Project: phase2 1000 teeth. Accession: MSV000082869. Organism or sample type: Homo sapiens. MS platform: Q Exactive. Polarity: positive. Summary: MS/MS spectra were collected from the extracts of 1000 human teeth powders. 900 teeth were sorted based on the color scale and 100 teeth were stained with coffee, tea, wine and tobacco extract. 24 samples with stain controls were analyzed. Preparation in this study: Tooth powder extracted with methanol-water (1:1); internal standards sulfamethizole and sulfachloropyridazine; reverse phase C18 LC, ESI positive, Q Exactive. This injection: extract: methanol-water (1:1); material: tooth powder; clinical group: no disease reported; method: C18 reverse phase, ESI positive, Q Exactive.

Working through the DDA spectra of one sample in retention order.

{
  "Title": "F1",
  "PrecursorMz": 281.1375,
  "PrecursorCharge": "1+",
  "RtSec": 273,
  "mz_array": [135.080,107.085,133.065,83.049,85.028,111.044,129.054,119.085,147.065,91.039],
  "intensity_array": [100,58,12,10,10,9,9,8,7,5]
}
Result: Ion formula C15H21O5+; adduct and structure open.
Assigned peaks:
- 83.049 = C5H7O+
- 85.028 = C4H5O2+
- 91.039 = C3H7O3+
- 107.085 = C8H11+
- 111.044 = C6H7O2+
- 119.085 = C9H11+
- 129.054 = C6H9O3+
- 133.065 = C9H9O+
- 135.080 = C9H11O+
- 147.065 = C6H11O4+

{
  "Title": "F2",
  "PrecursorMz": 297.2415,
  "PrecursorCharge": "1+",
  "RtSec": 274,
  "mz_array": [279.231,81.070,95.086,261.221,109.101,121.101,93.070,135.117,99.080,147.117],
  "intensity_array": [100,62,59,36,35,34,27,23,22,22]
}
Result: Ion formula C18H33O3+; adduct and structure open.
Assigned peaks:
- 81.070 = C6H9+
- 93.070 = C7H9+
- 95.086 = C7H11+
- 99.080 = C6H11O+
- 109.101 = C8H13+
- 121.101 = C9H13+
- 135.117 = C10H15+
- 147.117 = C11H15+
- 261.221 = C18H29O+ loss of 2 H2O
- 279.231 = C18H31O2+ loss of H2O

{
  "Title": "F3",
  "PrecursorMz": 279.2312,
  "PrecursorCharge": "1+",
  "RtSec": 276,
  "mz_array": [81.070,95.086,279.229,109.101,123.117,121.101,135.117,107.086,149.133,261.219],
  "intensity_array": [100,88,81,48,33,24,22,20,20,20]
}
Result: Lipid FA 18:3 (C18H30O2, [M+H]+), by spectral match. Co-elutes with F2, which gives this ion as a fragment: possibly formed in the source.
Assigned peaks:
- 81.070 = C6H9+
- 95.086 = C7H11+
- 107.086 = C8H11+
- 109.101 = C8H13+
- 121.101 = C9H13+
- 123.117 = C9H15+
- 135.117 = C10H15+
- 149.133 = C11H17+
- 279.229 = precursor

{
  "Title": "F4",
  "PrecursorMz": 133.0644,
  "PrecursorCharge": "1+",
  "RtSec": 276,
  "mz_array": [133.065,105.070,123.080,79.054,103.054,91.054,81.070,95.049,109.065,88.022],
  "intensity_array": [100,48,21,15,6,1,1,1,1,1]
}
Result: Ion formula C9H9O+; adduct and structure open.
Assigned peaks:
- 79.054 = C6H7+ loss of C3H2O
- 103.054 = C8H7+ loss of CH2O
- 105.070 = C8H9+ loss of CO
- 133.065 = precursor

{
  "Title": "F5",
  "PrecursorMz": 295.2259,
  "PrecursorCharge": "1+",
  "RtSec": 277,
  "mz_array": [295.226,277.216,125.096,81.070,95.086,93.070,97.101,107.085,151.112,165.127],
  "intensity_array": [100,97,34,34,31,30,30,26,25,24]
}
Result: Ion formula C18H31O3+; adduct and structure open.
Assigned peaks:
- 81.070 = C6H9+
- 93.070 = C7H9+
- 95.086 = C7H11+
- 97.101 = C7H13+
- 107.085 = C8H11+
- 125.096 = C8H13O+
- 151.112 = C10H15O+
- 165.127 = C11H17O+
- 277.216 = C18H29O2+ loss of H2O
- 295.226 = precursor

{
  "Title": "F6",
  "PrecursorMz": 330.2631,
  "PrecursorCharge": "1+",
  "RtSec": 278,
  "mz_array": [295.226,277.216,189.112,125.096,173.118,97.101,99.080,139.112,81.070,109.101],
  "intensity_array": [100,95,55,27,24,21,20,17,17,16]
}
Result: C18H36NO4+; most likely C18H32O4 as [M+NH4]+. No structure assigned.
Assigned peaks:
- 81.070 = C6H9+
- 97.101 = C7H13+
- 99.080 = C6H11O+
- 109.101 = C8H13+
- 125.096 = C8H13O+
- 139.112 = C9H15O+
- 173.118 = C9H17O3+
- 189.112 = C9H17O4+
- 277.216 = C18H29O2+ loss of 2 H2O + NH3
- 295.226 = C18H31O3+ loss of H2O + NH3

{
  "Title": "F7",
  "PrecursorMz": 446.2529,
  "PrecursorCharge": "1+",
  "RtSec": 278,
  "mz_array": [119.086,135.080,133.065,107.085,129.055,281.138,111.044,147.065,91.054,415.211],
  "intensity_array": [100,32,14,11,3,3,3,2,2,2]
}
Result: C25H36NO6+; most likely C25H32O6 as [M+NH4]+. No structure assigned.
Assigned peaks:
- 107.085 = C8H11+
- 119.086 = C9H11+
- 133.065 = C9H9O+
- 135.080 = C9H11O+
Structure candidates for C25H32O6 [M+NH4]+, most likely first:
- Cc1ccc(C2OC(C(O)CO)C3OC(c4ccc(C)c(C)c4)OC(C)C3O2)cc1C: 0.13
- Cc1ccc(C2OC3COC(c4ccc(C(C)C)cc4)OC3C(C(O)CO)O2)cc1C: 0.09
- Cc1ccc(C2OCC3OC(c4ccc(C(C)C)cc4)OC(C(O)CO)C3O2)cc1C: 0.05
- none of these: 0.73

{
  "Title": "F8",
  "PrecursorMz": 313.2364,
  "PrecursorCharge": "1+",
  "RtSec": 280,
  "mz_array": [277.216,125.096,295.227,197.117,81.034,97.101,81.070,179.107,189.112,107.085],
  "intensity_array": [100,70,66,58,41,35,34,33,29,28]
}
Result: Ion formula C18H33O4+; adduct and structure open.
Assigned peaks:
- 81.034 = C5H5O+
- 81.070 = C6H9+
- 97.101 = C7H13+
- 107.085 = C8H11+
- 125.096 = C8H13O+
- 189.112 = C9H17O4+
- 197.117 = C11H17O3+
- 277.216 = C18H29O2+ loss of 2 H2O
- 295.227 = C18H31O3+ loss of H2O

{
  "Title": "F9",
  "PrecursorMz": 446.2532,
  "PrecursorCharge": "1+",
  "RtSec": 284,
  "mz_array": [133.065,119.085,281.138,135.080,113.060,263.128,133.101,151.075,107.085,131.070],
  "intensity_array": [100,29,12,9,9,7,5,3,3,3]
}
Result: C25H36NO6+; most likely C25H32O6 as [M+NH4]+. No structure assigned.
Assigned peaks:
- 113.060 = C6H9O2+
- 119.085 = C9H11+
- 133.065 = C9H9O+
- 133.101 = C10H13+
- 135.080 = C9H11O+
- 263.128 = C15H19O4+
- 281.138 = C15H21O5+
Structure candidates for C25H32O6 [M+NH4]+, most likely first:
- Cc1ccc(C2OC3COC(c4ccc(C(C)C)cc4)OC3C(C(O)CO)O2)cc1C: 0.19
- Cc1ccc(C2OCC3OC(c4ccc(C(C)C)cc4)OC(C(O)CO)C3O2)cc1C: 0.10
- Cc1ccc(C2OC(C(O)CO)C3OC(c4ccc(C)c(C)c4)OC(C)C3O2)cc1C: 0.05
- none of these: 0.66

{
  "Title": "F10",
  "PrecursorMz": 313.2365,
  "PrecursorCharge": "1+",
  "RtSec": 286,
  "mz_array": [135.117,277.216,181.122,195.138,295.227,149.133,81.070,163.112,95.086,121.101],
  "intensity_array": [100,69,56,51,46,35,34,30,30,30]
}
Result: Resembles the [M+H-H2O]+ spectrum of FA 18:2;O3 (m/z 311.2217); the precursor differs by +H2. Ion formula C18H33O4+. Probably two more hydrogens (a reduced form); the site is not known. Treat the relationship as a lead only.
Assigned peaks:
- 81.070 = C6H9+
- 95.086 = C7H11+
- 121.101 = C9H13+
- 135.117 = C10H15+
- 149.133 = C11H17+
- 163.112 = C11H15O+
- 195.138 = C12H19O2+
- 277.216 = C18H29O2+ loss of 2 H2O
- 295.227 = C18H31O3+ loss of H2O

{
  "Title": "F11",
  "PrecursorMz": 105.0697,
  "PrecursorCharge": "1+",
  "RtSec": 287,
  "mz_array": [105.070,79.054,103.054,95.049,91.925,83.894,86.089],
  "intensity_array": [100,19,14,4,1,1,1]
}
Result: Ion formula C8H9+; adduct and structure open.
Assigned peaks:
- 79.054 = C6H7+ loss of C2H2
- 105.070 = precursor

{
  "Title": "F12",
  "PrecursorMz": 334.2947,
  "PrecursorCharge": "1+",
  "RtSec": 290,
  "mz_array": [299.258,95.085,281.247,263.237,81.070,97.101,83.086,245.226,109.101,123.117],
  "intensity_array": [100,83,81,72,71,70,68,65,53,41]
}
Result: C18H40NO4+; most likely C18H36O4 as [M+NH4]+. No structure assigned.
Assigned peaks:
- 81.070 = C6H9+
- 83.086 = C6H11+
- 95.085 = C7H11+
- 97.101 = C7H13+
- 109.101 = C8H13+
- 123.117 = C9H15+
- 245.226 = C18H29+ loss of H11NO4
- 263.237 = C18H31O+ loss of H9NO3
- 281.247 = C18H33O2+ loss of 2 H2O + NH3
- 299.258 = C18H35O3+ loss of H2O + NH3
Structure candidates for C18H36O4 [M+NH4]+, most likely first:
- 9,10-Dihydroxystearic acid, CCCCCCCCC(O)C(O)CCCCCCCC(=O)O: 0.08
- 9,18-dihydroxyoctadecanoic acid, O=C(O)CCCCCCCC(O)CCCCCCCCCO: 0.07
- 10,18-dihydroxyoctadecanoic acid, O=C(O)CCCCCCCCC(O)CCCCCCCCO: 0.06
- none of these: 0.79

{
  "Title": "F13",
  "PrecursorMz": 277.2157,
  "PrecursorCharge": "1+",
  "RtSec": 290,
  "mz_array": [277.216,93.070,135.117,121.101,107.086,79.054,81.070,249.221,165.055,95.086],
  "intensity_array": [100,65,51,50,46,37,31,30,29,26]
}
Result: Ion formula C18H29O2+; adduct and structure open.
Assigned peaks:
- 79.054 = C6H7+
- 81.070 = C6H9+
- 93.070 = C7H9+
- 95.086 = C7H11+
- 107.086 = C8H11+
- 121.101 = C9H13+
- 135.117 = C10H15+
- 249.221 = C17H29O+ loss of CO
- 277.216 = precursor

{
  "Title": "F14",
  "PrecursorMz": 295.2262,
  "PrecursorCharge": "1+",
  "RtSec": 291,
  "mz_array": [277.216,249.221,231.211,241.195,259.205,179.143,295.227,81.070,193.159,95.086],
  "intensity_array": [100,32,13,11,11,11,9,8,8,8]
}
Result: Ion formula C18H31O3+; adduct and structure open.
Assigned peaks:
- 81.070 = C6H9+
- 95.086 = C7H11+
- 179.143 = C12H19O+
- 193.159 = C13H21O+
- 231.211 = C17H27+ loss of CH2O2 + H2O
- 241.195 = C18H25+ loss of 3 H2O
- 249.221 = C17H29O+ loss of CH2O2
- 259.205 = C18H27O+ loss of 2 H2O
- 277.216 = C18H29O2+ loss of H2O
- 295.227 = precursor

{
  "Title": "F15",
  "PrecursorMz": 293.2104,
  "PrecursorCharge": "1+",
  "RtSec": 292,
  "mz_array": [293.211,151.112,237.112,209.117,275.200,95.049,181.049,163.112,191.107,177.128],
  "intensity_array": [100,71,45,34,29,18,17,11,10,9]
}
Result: Ion formula C18H29O3+; adduct and structure open.
Assigned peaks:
- 95.049 = C6H7O+
- 151.112 = C10H15O+
- 163.112 = C11H15O+
- 177.128 = C12H17O+
- 191.107 = C12H15O2+
- 209.117 = C12H17O3+ loss of C6H12
- 275.200 = C18H27O2+ loss of H2O
- 293.211 = precursor

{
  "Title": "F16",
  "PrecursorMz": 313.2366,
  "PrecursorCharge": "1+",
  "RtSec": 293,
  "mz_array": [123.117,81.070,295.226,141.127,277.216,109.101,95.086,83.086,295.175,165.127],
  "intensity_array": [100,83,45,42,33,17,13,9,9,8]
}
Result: Ion formula C18H33O4+; adduct and structure open.
Assigned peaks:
- 81.070 = C6H9+
- 83.086 = C6H11+
- 95.086 = C7H11+
- 109.101 = C8H13+
- 123.117 = C9H15+
- 141.127 = C9H17O+
- 165.127 = C11H17O+
- 277.216 = C18H29O2+ loss of 2 H2O
- 295.226 = C18H31O3+ loss of H2O

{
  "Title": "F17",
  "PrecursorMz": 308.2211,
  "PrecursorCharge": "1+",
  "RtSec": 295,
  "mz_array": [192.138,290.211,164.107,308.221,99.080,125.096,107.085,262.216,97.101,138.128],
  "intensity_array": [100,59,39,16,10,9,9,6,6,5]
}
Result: Ion formula C18H30NO3+; adduct and structure open.
Assigned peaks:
- 97.101 = C7H13+
- 99.080 = C6H11O+
- 107.085 = C8H11+
- 125.096 = C8H13O+
- 138.128 = C9H16N+
- 164.107 = C10H14NO+
- 192.138 = C12H18NO+
- 262.216 = C17H28NO+ loss of CH2O2
- 290.211 = C18H28NO2+ loss of H2O
- 308.221 = precursor

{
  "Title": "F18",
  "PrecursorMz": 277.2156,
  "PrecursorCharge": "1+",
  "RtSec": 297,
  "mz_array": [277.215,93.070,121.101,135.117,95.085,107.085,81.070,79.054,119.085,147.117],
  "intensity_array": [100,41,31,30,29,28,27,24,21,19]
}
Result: Ion formula C18H29O2+; adduct and structure open.
Assigned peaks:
- 79.054 = C6H7+
- 81.070 = C6H9+
- 93.070 = C7H9+
- 95.085 = C7H11+
- 107.085 = C8H11+
- 119.085 = C9H11+
- 121.101 = C9H13+
- 135.117 = C10H15+
- 147.117 = C11H15+
- 277.215 = precursor

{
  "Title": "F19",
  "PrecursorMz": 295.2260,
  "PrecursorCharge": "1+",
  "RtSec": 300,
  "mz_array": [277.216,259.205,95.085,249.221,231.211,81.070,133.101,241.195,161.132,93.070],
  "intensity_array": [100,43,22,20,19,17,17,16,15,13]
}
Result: C18H31O3+; most likely C18H30O3 as [M+H]+. No structure assigned.
Assigned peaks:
- 81.070 = C6H9+
- 93.070 = C7H9+
- 95.085 = C7H11+
- 133.101 = C10H13+
- 161.132 = C12H17+
- 231.211 = C17H27+ loss of CH2O2 + H2O
- 241.195 = C18H25+ loss of 3 H2O
- 249.221 = C17H29O+ loss of CH2O2
- 259.205 = C18H27O+ loss of 2 H2O
- 277.216 = C18H29O2+ loss of H2O
Structure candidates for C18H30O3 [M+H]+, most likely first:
- 13-(3-oxocyclopenten-1-yl)tridecanoic acid, O=C(O)CCCCCCCCCCCCC1=CC(=O)CC1: 0.08
- CCCCCC1=C(CCCCCCCC(=O)O)CCC1=O (in silico): 0.04
- 8-((1R,5S)-2-oxo-5-pentylcyclopent-3-en-1-yl)octanoic acid, CCCCCC1C=CC(=O)C1CCCCCCCC(=O)O: 0.04
- none of these: 0.84

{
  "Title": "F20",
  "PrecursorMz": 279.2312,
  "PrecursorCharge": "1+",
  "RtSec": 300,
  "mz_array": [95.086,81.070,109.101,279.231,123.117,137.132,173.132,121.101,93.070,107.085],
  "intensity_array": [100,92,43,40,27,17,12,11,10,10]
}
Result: Lipid FA 18:3 (C18H30O2, [M+H]+), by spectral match. The chain is known only by its carbons and double bonds.
Assigned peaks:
- 81.070 = C6H9+
- 93.070 = C7H9+
- 95.086 = C7H11+
- 107.085 = C8H11+
- 109.101 = C8H13+
- 121.101 = C9H13+
- 123.117 = C9H15+
- 137.132 = C10H17+
- 279.231 = precursor

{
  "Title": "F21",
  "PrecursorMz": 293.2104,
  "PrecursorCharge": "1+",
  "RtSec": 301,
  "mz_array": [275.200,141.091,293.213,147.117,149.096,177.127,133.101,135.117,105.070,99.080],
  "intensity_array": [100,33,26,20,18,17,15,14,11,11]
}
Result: Ion formula C18H29O3+; adduct and structure open.
Assigned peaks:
- 99.080 = C6H11O+
- 105.070 = C8H9+
- 133.101 = C10H13+
- 135.117 = C10H15+
- 141.091 = C8H13O2+
- 147.117 = C11H15+
- 149.096 = C10H13O+
- 177.127 = C12H17O+
- 275.200 = C18H27O2+ loss of H2O
- 293.213 = precursor

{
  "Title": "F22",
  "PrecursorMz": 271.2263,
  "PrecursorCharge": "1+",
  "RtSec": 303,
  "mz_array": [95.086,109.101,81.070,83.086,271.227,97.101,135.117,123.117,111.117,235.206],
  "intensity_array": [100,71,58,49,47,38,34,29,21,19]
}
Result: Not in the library, but it fragments like 12-Hydroxy lauric acid (O=C(O)CCCCCCCCCCCO) offset by +54.0470 = +C4H6. Likely C16H30O3, observed as [M+H]+. Treat the relationship as a lead only.
Assigned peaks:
- 81.070 = C6H9+
- 83.086 = C6H11+
- 95.086 = C7H11+
- 97.101 = C7H13+
- 109.101 = C8H13+
- 111.117 = C8H15+
- 123.117 = C9H15+
- 135.117 = C10H15+
- 235.206 = C16H27O+ loss of 2 H2O
- 271.227 = precursor

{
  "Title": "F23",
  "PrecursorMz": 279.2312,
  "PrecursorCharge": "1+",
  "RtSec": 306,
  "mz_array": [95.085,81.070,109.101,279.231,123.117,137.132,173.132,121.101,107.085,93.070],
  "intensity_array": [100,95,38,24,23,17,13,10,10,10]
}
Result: C18H30O2, seen as [M+H]+: FA 18:3. Double-bond position and branching are not determined.
Assigned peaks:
- 81.070 = C6H9+
- 93.070 = C7H9+
- 95.085 = C7H11+
- 107.085 = C8H11+
- 109.101 = C8H13+
- 121.101 = C9H13+
- 123.117 = C9H15+
- 137.132 = C10H17+
- 279.231 = precursor

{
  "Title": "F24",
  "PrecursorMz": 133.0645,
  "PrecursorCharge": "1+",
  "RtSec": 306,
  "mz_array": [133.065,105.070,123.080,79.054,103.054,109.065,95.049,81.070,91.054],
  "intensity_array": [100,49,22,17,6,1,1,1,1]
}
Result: Ion formula C9H9O+; adduct and structure open.
Assigned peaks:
- 79.054 = C6H7+ loss of C3H2O
- 103.054 = C8H7+ loss of CH2O
- 105.070 = C8H9+ loss of CO
- 133.065 = precursor

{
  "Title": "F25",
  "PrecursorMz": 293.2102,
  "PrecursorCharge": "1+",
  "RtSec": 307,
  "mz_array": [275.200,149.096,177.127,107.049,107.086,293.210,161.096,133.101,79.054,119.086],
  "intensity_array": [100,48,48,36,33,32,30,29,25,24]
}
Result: Ion formula C18H29O3+; adduct and structure open.
Assigned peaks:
- 79.054 = C6H7+
- 107.049 = C7H7O+
- 107.086 = C8H11+
- 119.086 = C9H11+
- 133.101 = C10H13+
- 149.096 = C10H13O+
- 161.096 = C11H13O+
- 177.127 = C12H17O+
- 275.200 = C18H27O2+ loss of H2O
- 293.210 = precursor

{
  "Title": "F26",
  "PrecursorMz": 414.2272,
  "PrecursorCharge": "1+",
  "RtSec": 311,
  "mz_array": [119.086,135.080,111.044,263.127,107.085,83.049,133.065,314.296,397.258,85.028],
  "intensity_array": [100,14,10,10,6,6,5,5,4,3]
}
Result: C24H32NO5+; most likely C24H28O5 as [M+NH4]+. No structure assigned.
Assigned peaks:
- 83.049 = C5H7O+
- 107.085 = C8H11+
- 111.044 = C6H7O2+
- 119.086 = C9H11+
- 133.065 = C9H9O+
- 135.080 = C9H11O+
- 263.127 = C15H19O4+

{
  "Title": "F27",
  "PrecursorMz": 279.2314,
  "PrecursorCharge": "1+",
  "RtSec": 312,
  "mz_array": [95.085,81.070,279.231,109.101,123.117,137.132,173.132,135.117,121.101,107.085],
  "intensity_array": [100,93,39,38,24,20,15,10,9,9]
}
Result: [M+H]+ of FA 18:3, C18H30O2; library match, given at the level the spectrum supports. The chain is known only by its carbons and double bonds.
Assigned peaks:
- 81.070 = C6H9+
- 95.085 = C7H11+
- 107.085 = C8H11+
- 109.101 = C8H13+
- 121.101 = C9H13+
- 123.117 = C9H15+
- 135.117 = C10H15+
- 137.132 = C10H17+
- 279.231 = precursor

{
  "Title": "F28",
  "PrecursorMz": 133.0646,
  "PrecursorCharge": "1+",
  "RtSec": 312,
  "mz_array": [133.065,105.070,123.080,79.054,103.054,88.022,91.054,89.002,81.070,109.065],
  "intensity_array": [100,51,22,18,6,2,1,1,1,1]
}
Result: Ion formula C9H9O+; adduct and structure open.
Assigned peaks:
- 79.054 = C6H7+ loss of C3H2O
- 103.054 = C8H7+ loss of CH2O
- 105.070 = C8H9+ loss of CO
- 133.065 = precursor

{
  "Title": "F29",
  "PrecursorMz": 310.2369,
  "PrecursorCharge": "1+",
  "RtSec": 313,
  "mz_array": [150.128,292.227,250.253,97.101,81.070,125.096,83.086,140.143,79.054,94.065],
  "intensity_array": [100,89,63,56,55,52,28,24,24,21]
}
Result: Ion formula C18H32NO3+; adduct and structure open.
Assigned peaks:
- 79.054 = C6H7+
- 81.070 = C6H9+
- 83.086 = C6H11+
- 94.065 = C6H8N+
- 97.101 = C7H13+
- 125.096 = C8H13O+
- 140.143 = C9H18N+
- 150.128 = C10H16N+
- 292.227 = C18H30NO2+ loss of H2O

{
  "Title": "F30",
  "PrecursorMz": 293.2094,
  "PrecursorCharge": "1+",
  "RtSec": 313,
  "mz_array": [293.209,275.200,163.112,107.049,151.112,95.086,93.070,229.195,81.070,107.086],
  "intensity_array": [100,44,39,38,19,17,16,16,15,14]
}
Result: No annotation.

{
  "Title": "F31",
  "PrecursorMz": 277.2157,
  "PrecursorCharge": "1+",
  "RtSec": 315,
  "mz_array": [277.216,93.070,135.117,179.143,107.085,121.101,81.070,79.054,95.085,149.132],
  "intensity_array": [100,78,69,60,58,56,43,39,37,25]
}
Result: Ion formula C18H29O2+; adduct and structure open.
Assigned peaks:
- 79.054 = C6H7+
- 81.070 = C6H9+
- 93.070 = C7H9+
- 95.085 = C7H11+
- 107.085 = C8H11+
- 121.101 = C9H13+
- 135.117 = C10H15+
- 149.132 = C11H17+
- 179.143 = C12H19O+ loss of C6H10O
- 277.216 = precursor

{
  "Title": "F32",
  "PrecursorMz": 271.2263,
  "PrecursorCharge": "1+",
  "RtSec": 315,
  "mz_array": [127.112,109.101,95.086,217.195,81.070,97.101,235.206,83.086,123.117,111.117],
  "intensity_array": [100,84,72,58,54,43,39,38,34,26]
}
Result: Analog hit: FA 18:2;O | [M+H]+ | delta -26.0157 | -C2H2. That gives C16H30O3 ([M+H]+). The link is tentative.
Assigned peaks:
- 81.070 = C6H9+
- 83.086 = C6H11+
- 95.086 = C7H11+
- 97.101 = C7H13+
- 109.101 = C8H13+
- 111.117 = C8H15+
- 123.117 = C9H15+
- 127.112 = C8H15O+
- 217.195 = C16H25+ loss of 3 H2O
- 235.206 = C16H27O+ loss of 2 H2O

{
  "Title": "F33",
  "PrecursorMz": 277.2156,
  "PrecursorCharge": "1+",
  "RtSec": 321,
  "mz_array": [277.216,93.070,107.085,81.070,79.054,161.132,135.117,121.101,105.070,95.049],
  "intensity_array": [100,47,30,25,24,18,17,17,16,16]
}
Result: Ion formula C18H29O2+; adduct and structure open.
Assigned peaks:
- 79.054 = C6H7+
- 81.070 = C6H9+
- 93.070 = C7H9+
- 95.049 = C6H7O+
- 105.070 = C8H9+
- 107.085 = C8H11+
- 121.101 = C9H13+
- 135.117 = C10H15+
- 161.132 = C12H17+
- 277.216 = precursor

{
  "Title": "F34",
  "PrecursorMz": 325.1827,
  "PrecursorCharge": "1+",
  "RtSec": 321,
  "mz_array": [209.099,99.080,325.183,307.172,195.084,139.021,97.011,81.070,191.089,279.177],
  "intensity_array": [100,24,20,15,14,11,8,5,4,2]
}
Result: Ion formula C18H29O3S+; adduct and structure open.
Assigned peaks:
- 81.070 = C6H9+
- 97.011 = C5H5S+
- 99.080 = C6H11O+
- 139.021 = C7H7OS+
- 191.089 = C12H15S+
- 195.084 = C11H15OS+
- 209.099 = C12H17OS+
- 307.172 = C18H27O2S+ loss of H2O
- 325.183 = precursor

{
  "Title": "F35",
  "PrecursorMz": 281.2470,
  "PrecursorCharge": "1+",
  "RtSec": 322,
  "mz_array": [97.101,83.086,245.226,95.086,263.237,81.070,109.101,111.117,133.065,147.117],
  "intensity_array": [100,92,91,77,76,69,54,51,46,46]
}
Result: Ion formula C18H33O2+; adduct and structure open.
Assigned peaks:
- 81.070 = C6H9+
- 83.086 = C6H11+
- 95.086 = C7H11+
- 97.101 = C7H13+
- 109.101 = C8H13+
- 111.117 = C8H15+
- 147.117 = C11H15+
- 245.226 = C18H29+ loss of 2 H2O
- 263.237 = C18H31O+ loss of H2O

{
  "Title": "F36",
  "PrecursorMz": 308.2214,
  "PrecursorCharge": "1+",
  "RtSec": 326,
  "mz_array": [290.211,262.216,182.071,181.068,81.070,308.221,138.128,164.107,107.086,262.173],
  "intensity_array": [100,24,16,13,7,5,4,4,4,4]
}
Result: C18H30NO3+; most likely C18H29NO3 as [M+H]+. No structure assigned.
Assigned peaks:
- 81.070 = C6H9+
- 107.086 = C8H11+
- 138.128 = C9H16N+
- 164.107 = C10H14NO+
- 262.216 = C17H28NO+ loss of CH2O2
- 290.211 = C18H28NO2+ loss of H2O
- 308.221 = precursor

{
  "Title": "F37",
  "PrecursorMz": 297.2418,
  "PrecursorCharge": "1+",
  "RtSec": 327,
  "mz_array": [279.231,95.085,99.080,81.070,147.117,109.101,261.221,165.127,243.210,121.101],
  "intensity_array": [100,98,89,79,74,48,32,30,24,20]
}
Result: Ion formula C18H33O3+; adduct and structure open.
Assigned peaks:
- 81.070 = C6H9+
- 95.085 = C7H11+
- 99.080 = C6H11O+
- 109.101 = C8H13+
- 121.101 = C9H13+
- 147.117 = C11H15+
- 165.127 = C11H17O+
- 243.210 = C18H27+ loss of 3 H2O
- 261.221 = C18H29O+ loss of 2 H2O
- 279.231 = C18H31O2+ loss of H2O

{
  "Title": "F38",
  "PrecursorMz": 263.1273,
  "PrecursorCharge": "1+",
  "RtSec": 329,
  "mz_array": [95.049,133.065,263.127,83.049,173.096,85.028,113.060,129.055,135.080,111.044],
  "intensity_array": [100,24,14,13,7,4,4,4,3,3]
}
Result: Ion formula C15H19O4+; adduct and structure open.
Assigned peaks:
- 83.049 = C5H7O+
- 85.028 = C4H5O2+
- 95.049 = C6H7O+
- 113.060 = C6H9O2+
- 133.065 = C9H9O+
- 173.096 = C12H13O+ loss of C3H6O3
- 263.127 = precursor
